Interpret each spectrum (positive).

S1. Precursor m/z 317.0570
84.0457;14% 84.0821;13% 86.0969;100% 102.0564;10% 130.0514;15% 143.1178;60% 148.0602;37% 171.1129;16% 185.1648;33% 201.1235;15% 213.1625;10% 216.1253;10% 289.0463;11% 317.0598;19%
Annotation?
No annotation. Elutes at 0.6 min.

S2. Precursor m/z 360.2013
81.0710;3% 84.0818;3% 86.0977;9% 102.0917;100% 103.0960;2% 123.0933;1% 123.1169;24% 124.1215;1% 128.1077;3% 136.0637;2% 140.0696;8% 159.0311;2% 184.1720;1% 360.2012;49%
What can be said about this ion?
Likely formula C17H29NO7 ([M+H]+, ion C17H30NO7+). Confidence 0.91. Elutes at 1.4 min.
Possible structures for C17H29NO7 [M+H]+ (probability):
  CC1(C)CC(OC(=O)CC(CC(=O)O)C(=O)O)CC(C)(C)N1CCO (in silico) 0.13
  other 0.87
Annotated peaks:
  102.0917 = C5H12NO+
  123.1169 = C9H15+
  360.2012 = precursor

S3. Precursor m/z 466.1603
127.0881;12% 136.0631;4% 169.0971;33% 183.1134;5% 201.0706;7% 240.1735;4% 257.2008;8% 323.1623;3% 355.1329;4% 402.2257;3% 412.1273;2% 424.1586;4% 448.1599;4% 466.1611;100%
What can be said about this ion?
Unknown. Elutes at 1.5 min.

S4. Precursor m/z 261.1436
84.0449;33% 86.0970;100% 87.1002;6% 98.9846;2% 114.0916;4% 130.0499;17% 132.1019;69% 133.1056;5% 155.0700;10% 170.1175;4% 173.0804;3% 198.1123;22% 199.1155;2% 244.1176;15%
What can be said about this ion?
Putatively gamma-Glutamylleucine (C11H20N2O5, [M+H]+): CC(C)CC(N=C(O)CCC(N)C(=O)O)C(=O)O Isomers are not excluded. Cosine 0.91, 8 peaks. Elutes at 0.9 min.
Annotated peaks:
  84.0449 = C4H6NO+
  86.0970 = C5H12N+
  130.0499 = C5H8NO3+
  132.1019 = C6H14NO2+
  170.1175 = C9H16NO2+ (loss of C2H5NO3)
  198.1123 = C10H16NO3+ (loss of CH5NO2)
  244.1176 = C11H18NO5+ (loss of NH3)

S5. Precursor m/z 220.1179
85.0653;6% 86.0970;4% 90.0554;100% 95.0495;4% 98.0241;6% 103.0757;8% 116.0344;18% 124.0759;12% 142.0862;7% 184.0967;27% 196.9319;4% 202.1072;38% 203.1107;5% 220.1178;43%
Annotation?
C9H17NO5, seen as [M+H]+. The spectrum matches pantothenic acid, C(O)C(C)(C)C(O)C(=O)NCCC(=O)O (MSI level 2). (Organic oxygen compounds > Organooxygen compounds). Elutes at 0.7 min.
Annotated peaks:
  85.0653 = C5H9O+
  86.0970 = C5H12N+
  90.0554 = C3H8NO2+
  95.0495 = C6H7O+
  98.0241 = C4H4NO2+
  103.0757 = C5H11O2+
  116.0344 = C4H6NO3+
  124.0759 = C7H10NO+ (loss of C2H8O4)
  142.0862 = C7H12NO2+ (loss of C2H6O3)
  184.0967 = C9H14NO3+ (loss of 2 H2O)
  202.1072 = C9H16NO4+ (loss of H2O)
  220.1178 = precursor

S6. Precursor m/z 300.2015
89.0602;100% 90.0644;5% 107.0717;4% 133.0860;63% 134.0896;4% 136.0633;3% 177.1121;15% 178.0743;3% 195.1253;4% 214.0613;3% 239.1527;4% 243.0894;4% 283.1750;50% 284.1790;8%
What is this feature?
Hexaethylene glycol, OCCOCCOCCOCCOCCOCCO; C12H26O7, [M+NH4]+. No standard was run. Class: Organooxygen compounds. Confidence 0.93. Elutes at 1.5 min.
Possible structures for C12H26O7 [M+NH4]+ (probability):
  Hexaethylene glycol, OCCOCCOCCOCCOCCOCCO 0.93
  other 0.07
Annotated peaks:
  89.0602 = C4H9O2+
  133.0860 = C6H13O3+
  283.1750 = C12H27O7+ (loss of NH3)

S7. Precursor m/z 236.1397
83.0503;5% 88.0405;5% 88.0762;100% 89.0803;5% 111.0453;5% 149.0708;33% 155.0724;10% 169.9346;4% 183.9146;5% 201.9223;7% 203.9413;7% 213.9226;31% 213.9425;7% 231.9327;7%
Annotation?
Likely formula C12H17N3O2 ([M+H]+, ion C12H18N3O2+). Confidence 0.94. Elutes at 0.9 min.
Possible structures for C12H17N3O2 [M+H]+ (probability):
  N-(3-amino-4-methylphenyl)morpholine-4-carboxamide, Cc1ccc(NC(=O)N2CCOCC2)cc1N 0.23
  N-(5-amino-2-methylphenyl)morpholine-4-carboxamide, Cc1ccc(N)cc1NC(=O)N1CCOCC1 0.05
  other 0.72
Annotated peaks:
  83.0503 = C5H7O+
  88.0762 = C4H10NO+
  149.0708 = C8H9N2O+ (loss of C4H9NO)

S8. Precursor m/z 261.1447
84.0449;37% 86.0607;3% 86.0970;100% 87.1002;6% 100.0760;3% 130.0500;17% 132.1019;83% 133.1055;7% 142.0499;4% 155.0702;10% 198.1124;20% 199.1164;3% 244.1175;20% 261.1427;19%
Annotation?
Level 2: gamma-Glutamylleucine | C11H20N2O5 | [M+H]+ | C(O)(CCC(N)C(=O)O)=NC(CC(C)C)C(=O)O No standard was run, so an isomer is possible. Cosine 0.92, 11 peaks. Elutes at 1.2 min.
Annotated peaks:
  84.0449 = C4H6NO+
  86.0607 = C4H8NO+
  86.0970 = C5H12N+
  130.0500 = C5H8NO3+
  132.1019 = C6H14NO2+
  142.0499 = C6H8NO3+
  198.1124 = C10H16NO3+ (loss of CH5NO2)
  244.1175 = C11H18NO5+ (loss of NH3)
  261.1427 = precursor

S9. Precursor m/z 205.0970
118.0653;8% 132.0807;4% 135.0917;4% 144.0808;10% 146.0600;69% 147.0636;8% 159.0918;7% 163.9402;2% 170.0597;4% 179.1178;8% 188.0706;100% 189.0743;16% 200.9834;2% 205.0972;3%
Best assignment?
Neutral formula C11H12N2O2 ([M+H]+); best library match Tryptophan, SMILES C(=O)(O)C(N)Cc1c[nH]c2ccccc12. Could also be O=C(O)CNCc1c[nH]c2ccccc12. (Organoheterocyclic compounds / Indoles and derivatives). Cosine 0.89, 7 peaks. Elutes at 1.2 min.
Annotated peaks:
  118.0653 = C8H8N+ (loss of C3H5NO2)
  132.0807 = C9H10N+ (loss of C2H3NO2)
  144.0808 = C10H10N+ (loss of CH3NO2)
  146.0600 = C9H8NO+ (loss of C2H5NO)
  159.0918 = C10H11N2+ (loss of CH2O2)
  170.0597 = C11H8NO+ (loss of H2O + NH3)
  188.0706 = C11H10NO2+ (loss of NH3)
  205.0972 = precursor

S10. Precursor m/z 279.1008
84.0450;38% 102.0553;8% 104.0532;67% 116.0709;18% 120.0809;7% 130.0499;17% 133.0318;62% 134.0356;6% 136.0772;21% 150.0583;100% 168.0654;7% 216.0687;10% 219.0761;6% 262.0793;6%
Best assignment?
Formula C10H18N2O5S, ion [M+H]+. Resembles gamma-Glutamylmethionine (CSCCC(N=C(O)CCC(N)C(=O)O)C(=O)O) but not peak for peak; possibly an isomer. Class: Organic acids and derivatives / Carboxylic acids and derivatives. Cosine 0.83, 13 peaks. Elutes at 0.6 min.
Annotated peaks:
  84.0450 = C4H6NO+
  102.0553 = C4H8NO2+
  104.0532 = C4H10NS+
  130.0499 = C5H8NO3+
  133.0318 = C5H9O2S+
  150.0583 = C5H12NO2S+
  168.0654 = C8H10NO3+
  216.0687 = C9H14NO3S+ (loss of CH5NO2)

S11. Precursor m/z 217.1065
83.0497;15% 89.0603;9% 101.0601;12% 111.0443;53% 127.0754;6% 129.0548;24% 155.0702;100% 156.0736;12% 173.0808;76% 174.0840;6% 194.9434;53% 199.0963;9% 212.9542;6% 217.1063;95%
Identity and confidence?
The ion is C10H17O5+. May be an in-source fragment. Confidence 0.99. Elutes at 0.2 min.
Annotated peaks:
  83.0497 = C5H7O+
  89.0603 = C4H9O2+
  101.0601 = C5H9O2+
  111.0443 = C6H7O2+
  127.0754 = C7H11O2+ (loss of C3H6O3)
  129.0548 = C6H9O3+ (loss of C4H8O2)
  173.0808 = C8H13O4+ (loss of C2H4O)
  199.0963 = C10H15O4+ (loss of H2O)
  217.1063 = precursor

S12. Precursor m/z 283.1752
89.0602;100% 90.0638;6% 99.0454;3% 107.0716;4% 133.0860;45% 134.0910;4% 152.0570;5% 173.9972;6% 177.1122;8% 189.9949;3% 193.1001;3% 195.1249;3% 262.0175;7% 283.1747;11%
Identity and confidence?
C12H26O7, seen as [M+H]+. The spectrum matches Hexaethylene glycol, OCCOCCOCCOCCOCCOCCO (MSI level 2). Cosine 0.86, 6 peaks. Co-elutes with S6, which gives this ion as a fragment: possibly formed in the source. Elutes at 1.4 min.
Annotated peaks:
  89.0602 = C4H9O2+
  133.0860 = C6H13O3+
  177.1122 = C8H17O4+
  283.1747 = precursor

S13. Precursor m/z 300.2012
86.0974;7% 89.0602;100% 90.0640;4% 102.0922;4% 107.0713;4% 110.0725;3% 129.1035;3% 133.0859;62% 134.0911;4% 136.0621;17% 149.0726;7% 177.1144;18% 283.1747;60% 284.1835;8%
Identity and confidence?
Hexaethylene glycol, OCCOCCOCCOCCOCCOCCO; C12H26O7, [M+NH4]+. No standard was run. Class: Organooxygen compounds. Confidence 0.92. Elutes at 1.3 min.
Possible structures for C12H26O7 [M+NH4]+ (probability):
  Hexaethylene glycol, OCCOCCOCCOCCOCCOCCO 0.92
  other 0.08
Annotated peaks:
  89.0602 = C4H9O2+
  133.0859 = C6H13O3+
  283.1747 = C12H27O7+ (loss of NH3)

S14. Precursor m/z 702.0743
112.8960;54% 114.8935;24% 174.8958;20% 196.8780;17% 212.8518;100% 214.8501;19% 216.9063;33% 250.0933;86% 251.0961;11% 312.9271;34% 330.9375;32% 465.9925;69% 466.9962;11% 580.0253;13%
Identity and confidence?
No annotation. Elutes at 0.4 min.

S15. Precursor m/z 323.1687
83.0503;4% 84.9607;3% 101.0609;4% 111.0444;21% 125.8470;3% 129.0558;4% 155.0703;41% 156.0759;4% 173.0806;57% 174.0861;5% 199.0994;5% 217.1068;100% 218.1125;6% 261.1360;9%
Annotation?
The ion is C14H27O8+. Class: Fatty Acyls. Confidence 0.98. Elutes at 0.2 min.
Annotated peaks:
  111.0444 = C6H7O2+
  129.0558 = C6H9O3+
  173.0806 = C8H13O4+
  217.1068 = C10H17O5+

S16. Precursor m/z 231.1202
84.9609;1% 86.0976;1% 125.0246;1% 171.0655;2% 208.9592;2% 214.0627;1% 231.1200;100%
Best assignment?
Unassigned. Elutes at 1.2 min.

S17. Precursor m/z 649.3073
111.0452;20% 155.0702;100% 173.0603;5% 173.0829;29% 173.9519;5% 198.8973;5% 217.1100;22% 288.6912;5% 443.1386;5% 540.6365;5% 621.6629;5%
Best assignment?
Not annotated. Elutes at 0.3 min.

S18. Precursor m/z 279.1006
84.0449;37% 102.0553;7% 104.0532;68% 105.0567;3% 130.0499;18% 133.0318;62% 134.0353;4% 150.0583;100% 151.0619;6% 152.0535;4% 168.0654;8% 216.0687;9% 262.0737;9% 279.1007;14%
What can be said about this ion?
C10H18N2O5S, seen as [M+H]+. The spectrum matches gamma-Glutamylmethionine, CSCCC(N=C(O)CCC(N)C(=O)O)C(=O)O (MSI level 2). Class: Organic acids and derivatives > Carboxylic acids and derivatives. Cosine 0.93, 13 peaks. Elutes at 0.5 min.
Annotated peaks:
  84.0449 = C4H6NO+
  102.0553 = C4H8NO2+
  104.0532 = C4H10NS+
  130.0499 = C5H8NO3+
  133.0318 = C5H9O2S+
  150.0583 = C5H12NO2S+
  168.0654 = C8H10NO3+
  216.0687 = C9H14NO3S+ (loss of CH5NO2)
  262.0737 = C10H16NO5S+ (loss of NH3)
  279.1007 = precursor

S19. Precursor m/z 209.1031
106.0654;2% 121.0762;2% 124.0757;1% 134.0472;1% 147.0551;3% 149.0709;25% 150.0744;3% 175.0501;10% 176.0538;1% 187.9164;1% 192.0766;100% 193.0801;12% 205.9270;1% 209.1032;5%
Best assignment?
The ion is C9H13N4O2+. Confidence 1.00. Elutes at 0.8 min.
Annotated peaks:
  149.0709 = C8H9N2O+ (loss of CH4N2O)
  192.0766 = C9H10N3O2+ (loss of NH3)
  209.1032 = precursor

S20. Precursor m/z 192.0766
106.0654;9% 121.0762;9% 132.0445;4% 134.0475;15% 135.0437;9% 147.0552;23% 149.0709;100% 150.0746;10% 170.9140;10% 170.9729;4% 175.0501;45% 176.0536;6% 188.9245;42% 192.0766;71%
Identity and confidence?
Likely formula C9H9N3O2 ([M+H]+, ion C9H10N3O2+). Confidence 0.91. Elutes at 0.8 min.
Annotated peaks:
  106.0654 = C7H8N+ (loss of C2H2N2O2)
  121.0762 = C7H9N2+ (loss of C2HNO2)
  132.0445 = C8H6NO+ (loss of CH4N2O)
  134.0475 = C7H6N2O+•
  135.0437 = C8H7O2+ (loss of CH3N3)
  147.0552 = C8H7N2O+ (loss of CH3NO)
  149.0709 = C8H9N2O+ (loss of HNCO)
  175.0501 = C9H7N2O2+ (loss of NH3)
  192.0766 = precursor

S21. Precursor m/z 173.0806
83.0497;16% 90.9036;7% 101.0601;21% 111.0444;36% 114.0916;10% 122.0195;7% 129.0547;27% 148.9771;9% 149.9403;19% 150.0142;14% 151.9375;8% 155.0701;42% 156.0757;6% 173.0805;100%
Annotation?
The ion is C8H13O4+. May be an in-source fragment. Confidence 0.99. Elutes at 1.5 min.
Annotated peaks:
  83.0497 = C5H7O+ (loss of C3H6O3)
  101.0601 = C5H9O2+ (loss of C3H4O2)
  111.0444 = C6H7O2+ (loss of C2H6O2)
  129.0547 = C6H9O3+ (loss of C2H4O)
  173.0805 = precursor

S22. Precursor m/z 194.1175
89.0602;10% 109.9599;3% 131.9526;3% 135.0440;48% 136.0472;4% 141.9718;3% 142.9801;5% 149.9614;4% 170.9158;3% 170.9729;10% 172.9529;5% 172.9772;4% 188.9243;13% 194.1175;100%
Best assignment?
The ion is C11H16NO2+. Confidence 0.90. Elutes at 0.2 min.
Annotated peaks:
  135.0440 = C8H7O2+ (loss of C3H9N)
  194.1175 = precursor

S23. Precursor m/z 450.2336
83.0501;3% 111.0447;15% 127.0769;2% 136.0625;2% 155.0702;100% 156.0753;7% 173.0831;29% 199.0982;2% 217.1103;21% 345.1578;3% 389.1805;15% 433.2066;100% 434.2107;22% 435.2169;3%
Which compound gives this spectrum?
The ion is C20H36NO10+. Class: Carboxylic acids and derivatives. Confidence 0.99. Elutes at 1.0 min.
Annotated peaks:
  111.0447 = C6H7O2+
  173.0831 = C11H11NO+•
  217.1103 = C13H15NO2+•
  389.1805 = C18H29O9+ (loss of C2H7NO)
  433.2066 = C20H33O10+ (loss of NH3)

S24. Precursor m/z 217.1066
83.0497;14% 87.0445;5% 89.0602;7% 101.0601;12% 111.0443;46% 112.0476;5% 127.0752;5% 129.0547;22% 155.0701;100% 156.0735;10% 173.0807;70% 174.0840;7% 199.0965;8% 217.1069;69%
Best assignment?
The ion is C10H17O5+. Confidence 0.99. Elutes at 0.1 min.
Annotated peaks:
  83.0497 = C5H7O+
  87.0445 = C4H7O2+
  89.0602 = C4H9O2+
  101.0601 = C5H9O2+
  111.0443 = C6H7O2+
  127.0752 = C7H11O2+ (loss of C3H6O3)
  129.0547 = C6H9O3+ (loss of C4H8O2)
  173.0807 = C8H13O4+ (loss of C2H4O)
  199.0965 = C10H15O4+ (loss of H2O)
  217.1069 = precursor

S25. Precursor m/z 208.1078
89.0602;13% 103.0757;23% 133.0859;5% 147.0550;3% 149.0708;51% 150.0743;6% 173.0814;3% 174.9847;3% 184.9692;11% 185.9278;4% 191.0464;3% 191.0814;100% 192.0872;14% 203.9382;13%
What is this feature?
The ion is C10H14N3O2+. Confidence 0.96. Elutes at 1.4 min.
Annotated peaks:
  103.0757 = C5H11O2+
  149.0708 = C8H9N2O+ (loss of C2H5NO)
  191.0814 = C10H11N2O2+ (loss of NH3)

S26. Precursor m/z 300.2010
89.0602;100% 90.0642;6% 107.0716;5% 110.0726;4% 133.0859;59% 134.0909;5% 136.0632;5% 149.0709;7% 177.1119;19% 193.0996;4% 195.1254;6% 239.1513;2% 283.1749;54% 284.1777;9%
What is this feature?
Hexaethylene glycol, OCCOCCOCCOCCOCCOCCO; C12H26O7, [M+NH4]+. No standard was run. Class: Organooxygen compounds. Confidence 0.92. Elutes at 1.4 min.
Possible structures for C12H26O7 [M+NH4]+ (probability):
  Hexaethylene glycol, OCCOCCOCCOCCOCCOCCO 0.92
  other 0.08
Annotated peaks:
  89.0602 = C4H9O2+
  133.0859 = C6H13O3+
  283.1749 = C12H27O7+ (loss of NH3)

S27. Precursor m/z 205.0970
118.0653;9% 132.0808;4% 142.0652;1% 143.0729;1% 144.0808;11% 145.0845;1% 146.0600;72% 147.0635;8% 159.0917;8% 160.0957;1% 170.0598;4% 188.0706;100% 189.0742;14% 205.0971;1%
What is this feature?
Level 2: Tryptophan | C11H12N2O2 | [M+H]+ | C(=O)(O)C(N)Cc1c[nH]c2ccccc12 The isomer O=C(O)CNCc1c[nH]c2ccccc12 fits about as well. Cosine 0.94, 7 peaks. Elutes at 0.9 min.
Annotated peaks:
  118.0653 = C8H8N+ (loss of C3H5NO2)
  132.0808 = C9H10N+ (loss of C2H3NO2)
  142.0652 = C10H8N+ (loss of CH5NO2)
  144.0808 = C10H10N+ (loss of CH3NO2)
  146.0600 = C9H8NO+ (loss of C2H5NO)
  159.0917 = C10H11N2+ (loss of CH2O2)
  170.0598 = C11H8NO+ (loss of H2O + NH3)
  188.0706 = C11H10NO2+ (loss of NH3)
  205.0971 = precursor

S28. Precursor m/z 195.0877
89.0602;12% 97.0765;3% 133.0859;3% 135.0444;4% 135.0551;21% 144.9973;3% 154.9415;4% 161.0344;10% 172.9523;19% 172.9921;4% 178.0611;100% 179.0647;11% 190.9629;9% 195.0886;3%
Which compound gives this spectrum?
The ion is C8H11N4O2+. Confidence 1.00. Elutes at 0.6 min.
Possible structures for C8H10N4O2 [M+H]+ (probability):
  [3-(carbamoylamino)phenyl]urea, NC(=O)Nc1cccc(NC(N)=O)c1 0.38
  3-(2-carbamoylhydrazinyl)benzamide, NC(=O)NNc1cccc(C(N)=O)c1 0.04
  other 0.58
Annotated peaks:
  135.0551 = C7H7N2O+ (loss of CH4N2O)
  178.0611 = C8H8N3O2+ (loss of NH3)
  195.0886 = precursor

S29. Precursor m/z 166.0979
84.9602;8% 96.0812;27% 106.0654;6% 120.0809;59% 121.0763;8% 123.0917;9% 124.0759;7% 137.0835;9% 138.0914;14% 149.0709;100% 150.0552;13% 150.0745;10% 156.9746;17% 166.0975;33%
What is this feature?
Likely formula C8H11N3O ([M+H]+, ion C8H12N3O+). Confidence 0.77. Elutes at 0.3 min.
Possible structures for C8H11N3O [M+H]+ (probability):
  (3-amino-4-methylphenyl)urea, Cc1ccc(NC(N)=O)cc1N 0.25
  (5-amino-2-methylphenyl)urea, Cc1ccc(N)cc1NC(N)=O 0.11
  (3-amino-2-methylphenyl)urea, Cc1c(N)cccc1NC(N)=O 0.03
  other 0.61
Annotated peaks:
  96.0812 = C6H10N+ (loss of C2H2N2O)
  106.0654 = C7H8N+ (loss of CH4N2O)
  121.0763 = C7H9N2+ (loss of CH3NO)
  123.0917 = C7H11N2+ (loss of HNCO)
  124.0759 = C7H10NO+ (loss of CH2N2)
  149.0709 = C8H9N2O+ (loss of NH3)
  166.0975 = precursor

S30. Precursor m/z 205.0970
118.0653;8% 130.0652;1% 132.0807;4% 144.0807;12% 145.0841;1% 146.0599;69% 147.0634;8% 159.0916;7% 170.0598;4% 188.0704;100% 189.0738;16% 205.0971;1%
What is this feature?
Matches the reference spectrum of Tryptophan. Formula C11H12N2O2, ion [M+H]+, structure NC(Cc1c[nH]c2ccccc12)C(=O)O. The spectrum does not separate it from O=C(O)CNCc1c[nH]c2ccccc12. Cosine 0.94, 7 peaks. Elutes at 1.1 min.
Annotated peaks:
  118.0653 = C8H8N+ (loss of C3H5NO2)
  130.0652 = C9H8N+ (loss of C2H5NO2)
  132.0807 = C9H10N+ (loss of C2H3NO2)
  144.0807 = C10H10N+ (loss of CH3NO2)
  146.0599 = C9H8NO+ (loss of C2H5NO)
  159.0916 = C10H11N2+ (loss of CH2O2)
  170.0598 = C11H8NO+ (loss of H2O + NH3)
  188.0704 = C11H10NO2+ (loss of NH3)
  205.0971 = precursor

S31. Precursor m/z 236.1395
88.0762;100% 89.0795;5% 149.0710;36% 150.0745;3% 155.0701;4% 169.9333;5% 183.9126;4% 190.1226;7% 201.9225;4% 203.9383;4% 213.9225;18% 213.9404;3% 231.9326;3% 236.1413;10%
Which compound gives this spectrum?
Likely formula C12H17N3O2 ([M+H]+, ion C12H18N3O2+). Confidence 0.96. Elutes at 1.1 min.
Possible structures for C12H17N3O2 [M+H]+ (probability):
  N-(3-amino-4-methylphenyl)morpholine-4-carboxamide, Cc1ccc(NC(=O)N2CCOCC2)cc1N 0.23
  N-(5-amino-2-methylphenyl)morpholine-4-carboxamide, Cc1ccc(N)cc1NC(=O)N1CCOCC1 0.05
  other 0.72
Annotated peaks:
  88.0762 = C4H10NO+
  149.0710 = C8H9N2O+ (loss of C4H9NO)
  236.1413 = precursor

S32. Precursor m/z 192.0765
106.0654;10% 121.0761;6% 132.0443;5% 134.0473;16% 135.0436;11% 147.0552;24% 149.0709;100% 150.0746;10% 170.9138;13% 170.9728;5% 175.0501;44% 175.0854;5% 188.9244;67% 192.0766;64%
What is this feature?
Likely formula C9H9N3O2 ([M+H]+, ion C9H10N3O2+). Confidence 0.91. Elutes at 0.7 min.
Annotated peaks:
  106.0654 = C7H8N+ (loss of C2H2N2O2)
  121.0761 = C7H9N2+ (loss of C2HNO2)
  132.0443 = C8H6NO+ (loss of CH4N2O)
  134.0473 = C7H6N2O+•
  135.0436 = C8H7O2+ (loss of CH3N3)
  147.0552 = C8H7N2O+ (loss of CH3NO)
  149.0709 = C8H9N2O+ (loss of HNCO)
  175.0501 = C9H7N2O2+ (loss of NH3)
  192.0766 = precursor

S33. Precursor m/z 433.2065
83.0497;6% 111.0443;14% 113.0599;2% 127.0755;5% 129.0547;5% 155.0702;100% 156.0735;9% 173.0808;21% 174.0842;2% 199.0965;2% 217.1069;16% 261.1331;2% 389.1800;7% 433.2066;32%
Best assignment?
The ion is C20H33O10+. Class: Carboxylic acids and derivatives. Confidence 0.94. Elutes at 1.4 min.
Annotated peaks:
  83.0497 = C5H7O+
  111.0443 = C6H7O2+
  127.0755 = C7H11O2+
  129.0547 = C6H9O3+
  173.0808 = C8H13O4+
  217.1069 = C10H17O5+
  389.1800 = C18H29O9+ (loss of C2H4O)
  433.2066 = precursor

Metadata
Organism or sample type: Homo sapiens
Instrument: Q Exactive
Study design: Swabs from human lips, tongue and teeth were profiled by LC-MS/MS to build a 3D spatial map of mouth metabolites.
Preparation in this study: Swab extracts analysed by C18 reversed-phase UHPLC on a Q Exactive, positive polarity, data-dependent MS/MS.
Method: C18 RP-UHPLC, Q Exactive, positive mode
Material: mouth swab
Project: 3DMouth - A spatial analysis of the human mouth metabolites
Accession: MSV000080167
